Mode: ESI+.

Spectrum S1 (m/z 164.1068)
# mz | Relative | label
56.9657 | 2 | 
91.0542 | 5 | C7H7+
95.0494 | 2 | 
107.0493 | 2 | 
119.0490 | 6 | C8H7O+
119.0854 | 9 | C9H11+
121.0647 | 6 | C8H9O+
123.0440 | 6 | 
129.0698 | 1 | 
132.0804 | 1 | 
135.0802 | 2 | 
136.0755 | 3 | 
137.0600 | 1 | 
147.0436 | 2 | 
147.0803 | 100 | C10H11O+
148.0837 | 5 | 
164.1067 | 95 | C10H14NO+ precursor
ID: Ion formula C10H14NO+; adduct and structure open. RT 0.5 min.

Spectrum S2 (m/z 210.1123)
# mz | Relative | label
55.0547 | 19 | C4H7+
59.0494 | 4 | C3H7O+
70.0651 | 1 | 
74.0602 | 3 | C3H8NO+
83.0493 | 12 | C5H7O+
84.0808 | 2 | 
87.0442 | 6 | C4H7O2+
94.0654 | 2 | 
101.0597 | 40 | C5H9O2+
102.0632 | 2 | 
108.0806 | 2 | 
109.0760 | 2 | 
110.0600 | 76 | C6H8NO+
111.0551 | 5 | 
111.0626 | 3 | 
121.0649 | 3 | 
124.0756 | 4 | C7H10NO+
136.0760 | 2 | 
140.0709 | 2 | 
150.0546 | 7 | C8H8NO2+
151.0389 | 2 | 
152.0706 | 17 | C8H10NO2+
164.0703 | 4 | C9H10NO2+
164.1063 | 4 | C10H14NO+
166.0871 | 3 | C9H12NO2+
182.0809 | 2 | 
186.9650 | 2 | 
187.9166 | 12 | 
192.0649 | 5 | 
192.1017 | 5 | C11H14NO2+
193.0726 | 3 | 
193.0963 | 3 | 
193.1337 | 2 | 
205.9271 | 11 | 
210.1124 | 100 | C11H16NO3+ precursor
ID: Ion formula C11H16NO3+; adduct and structure open. RT 0.5 min.
Possible structures for C11H15NO3 [M+H]+ (probability): 5-(4-methyl-2-oxo-1-pyridinyl)pentanoic acid, Cc1ccn(CCCCC(=O)O)c(=O)c1, p=0.06; 5-(3-methyl-2-oxo-1-pyridinyl)pentanoic acid, Cc1cccn(CCCCC(=O)O)c1=O, p=0.04; none of these, p=0.90

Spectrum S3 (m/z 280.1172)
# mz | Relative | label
55.0547 | 12 | C4H7+
70.0656 | 8 | C4H8N+
84.0808 | 7 | C5H10N+
87.0315 | 9 | 
87.0439 | 6 | C4H7O2+
87.0944 | 5 | 
91.0542 | 12 | C7H7+
100.0756 | 21 | C5H10NO+
101.0595 | 12 | C5H9O2+
114.0555 | 6 | C5H8NO2+
120.0806 | 54 | C8H10N+
128.0704 | 100 | C6H10NO2+
130.0650 | 10 | C9H8N+
130.0859 | 6 | C6H12NO2+
131.0572 | 22 | 
132.0654 | 8 | C5H10NO3+
132.0806 | 16 | C9H10N+
134.0961 | 14 | C9H12N+
138.0910 | 10 | C8H12NO+
144.0808 | 7 | C10H10N+
156.0805 | 11 | C11H10N+
156.1016 | 10 | C8H14NO2+
162.0902 | 6 | 
163.0419 | 6 | 
166.0855 | 7 | C9H12NO2+
178.0871 | 6 | 
187.9361 | 5 | 
198.0920 | 6 | C13H12NO+
216.1027 | 8 | C13H14NO2+
234.1120 | 61 | C13H16NO3+
262.1074 | 36 | C14H16NO4+
280.1192 | 62 | C14H18NO5+ precursor
ID: Ion formula C14H18NO5+; adduct and structure open. RT 0.5 min.

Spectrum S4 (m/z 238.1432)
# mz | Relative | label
55.0546 | 17 | C4H7+
58.0656 | 4 | C3H8N+
83.0490 | 7 | C5H7O+
84.0806 | 5 | C5H10N+
87.0441 | 4 | C4H7O2+
101.0596 | 28 | C5H9O2+
102.0912 | 10 | C5H12NO+
113.8957 | 3 | 
120.0807 | 15 | C8H10N+
128.0715 | 5 | 
136.0754 | 8 | C8H10NO+
138.0546 | 12 | C7H8NO2+
138.0911 | 40 | C8H12NO+
141.9432 | 4 | 
178.0724 | 6 | 
178.0863 | 4 | C10H12NO2+
184.0297 | 5 | 
192.1018 | 6 | C11H14NO2+
193.0950 | 5 | 
194.0819 | 5 | C10H12NO3+
215.9099 | 5 | 
220.0963 | 5 | 
220.1323 | 5 | C13H18NO2+
238.1435 | 100 | C13H20NO3+ precursor
ID: Ion formula C13H20NO3+; adduct and structure open. RT 0.5 min.
Possible structures for C13H19NO3 [M+H]+ (probability): 7-Angelylretronecine, CC=C(C)C(=O)OC1CCN2CC=C(CO)C12, p=0.38; CC=C(C)C(=O)OCC1=CCN2CCC(O)C12, p=0.07; CC=C(C)C(=O)OCC1=CCN2CC(O)CC12, p=0.06; CC=C(C)C(=O)OC1CC2C(CO)=CCN2C1, p=0.05; none of these, p=0.44

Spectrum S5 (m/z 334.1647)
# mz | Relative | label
57.9964 | 2 | 
72.0811 | 4 | C4H10N+
84.0807 | 3 | C5H10N+
86.0965 | 7 | C5H12N+
98.9183 | 2 | 
130.0864 | 3 | C6H12NO2+
187.1442 | 3 | 
226.0124 | 3 | 
256.1329 | 7 | C16H18NO2+
266.1163 | 6 | 
284.1286 | 21 | C17H18NO3+
302.1380 | 4 | C17H20NO4+
316.1533 | 31 | C18H22NO4+
334.1647 | 100 | C18H24NO5+ precursor
ID: Likely formula C18H23NO5 ([M+H]+, ion C18H24NO5+). RT 0.5 min.
Possible structures for C18H23NO5 [M+H]+ (probability): COC1C=CC2(c3cc4c(cc3CO)OCO4)C(O)CN(C)C2C1, p=0.12; COC1(O)CC23CCCN2CCc2cc4c(cc2C3C1O)OCO4, p=0.07; COC1CCC23c4cc5c(cc4COC2(O)CN(C)C3C1)OCO5, p=0.05; none of these, p=0.76

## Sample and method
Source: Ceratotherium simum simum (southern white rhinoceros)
MS platform: Q Exactive
Study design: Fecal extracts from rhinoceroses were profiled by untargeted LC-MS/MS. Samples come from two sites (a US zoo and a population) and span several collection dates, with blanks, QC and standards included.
Setting: zoo
Latitude and longitude as deposited: 32.88 N, 117.23 W
Health: healthy
Extract: methanol-water (1:1)
Sex: female
Method: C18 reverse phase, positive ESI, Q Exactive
Material: feces
Title: SD Zoo - Rhino fecal samples 2019
